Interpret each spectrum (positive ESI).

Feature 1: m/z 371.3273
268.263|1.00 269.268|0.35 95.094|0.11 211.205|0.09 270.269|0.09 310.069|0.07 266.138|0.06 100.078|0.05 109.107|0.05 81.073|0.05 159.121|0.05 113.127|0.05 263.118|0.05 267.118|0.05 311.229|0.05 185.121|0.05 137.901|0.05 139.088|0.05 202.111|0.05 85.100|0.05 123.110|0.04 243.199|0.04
Composition C21H43N2O3+; not identified further. tR 366 s.

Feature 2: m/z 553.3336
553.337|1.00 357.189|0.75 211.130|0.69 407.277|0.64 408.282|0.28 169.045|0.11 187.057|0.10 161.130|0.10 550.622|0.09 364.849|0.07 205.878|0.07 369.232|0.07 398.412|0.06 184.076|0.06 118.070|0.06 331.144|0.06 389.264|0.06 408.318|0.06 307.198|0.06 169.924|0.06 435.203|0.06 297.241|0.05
C28H50NaO9+; most likely C28H50O9 as [M+Na]+. No structure assigned. Class: Fatty Acyls. tR 467 s.
Structure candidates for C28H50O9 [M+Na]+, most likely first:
- CCCCCCC=CCC(CC(=O)OC(CCCCCCC)CC(=O)O)OC1OC(C)C(O)C(O)C1O 12%
- CCCCCCCC=CC(CC(=O)O)OC(=O)CC(CCCCCCC)OC1OC(C)C(O)C(O)C1O (in silico) 11%
- something else 77%

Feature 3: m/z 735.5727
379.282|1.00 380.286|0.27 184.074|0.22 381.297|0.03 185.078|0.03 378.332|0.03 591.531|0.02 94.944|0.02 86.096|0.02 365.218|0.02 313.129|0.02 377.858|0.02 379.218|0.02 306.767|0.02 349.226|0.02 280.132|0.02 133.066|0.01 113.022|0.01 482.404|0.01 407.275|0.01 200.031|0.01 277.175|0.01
Composition C42H80NaO8+; not identified further. Class: Glycerolipids. tR 507 s.

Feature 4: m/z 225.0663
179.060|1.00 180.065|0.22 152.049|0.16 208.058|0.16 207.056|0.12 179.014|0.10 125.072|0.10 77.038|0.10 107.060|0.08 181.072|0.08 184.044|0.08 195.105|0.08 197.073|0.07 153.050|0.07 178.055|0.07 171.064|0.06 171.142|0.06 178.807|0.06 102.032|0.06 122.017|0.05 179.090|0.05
C13H9N2O2+; most likely C13H8N2O2 as [M+H]+. No structure assigned. tR 583 s.
Structure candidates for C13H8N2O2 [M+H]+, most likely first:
- phenazine-1-carboxylic acid, O=C(O)c1cccc2nc3ccccc3nc12 43%
- something else 57%

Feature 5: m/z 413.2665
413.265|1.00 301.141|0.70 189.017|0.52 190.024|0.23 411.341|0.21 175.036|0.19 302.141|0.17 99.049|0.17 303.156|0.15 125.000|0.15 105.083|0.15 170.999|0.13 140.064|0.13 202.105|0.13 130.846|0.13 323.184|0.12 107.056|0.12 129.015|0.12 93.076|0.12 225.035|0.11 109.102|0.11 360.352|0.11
Composition C24H38NaO4+; not identified further. Class: Benzene and substituted derivatives. tR 585 s.
Structure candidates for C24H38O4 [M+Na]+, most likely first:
- Dioctyl Phthalate, CCCCCCCCOC(=O)c1ccccc1C(=O)OCCCCCCCC 17%
- Diisooctyl phthalate, CC(C)CCCCCOC(=O)c1ccccc1C(=O)OCCCCCC(C)C 7%
- bis(2-ethylhexyl) benzene-1,3-dicarboxylate, CCCCC(CC)COC(=O)c1cccc(C(=O)OCC(CC)CCCC)c1 4%
- CCCCCCC(C)OC(=O)c1ccccc1C(=O)OC(C)CCCCCC 3%
- something else 69%

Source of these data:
Study organism: Homo sapiens
MS platform: maXis
Preparation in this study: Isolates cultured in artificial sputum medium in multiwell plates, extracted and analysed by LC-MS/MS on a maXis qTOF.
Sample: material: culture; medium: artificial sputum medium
Title: CF Strains ASM Media
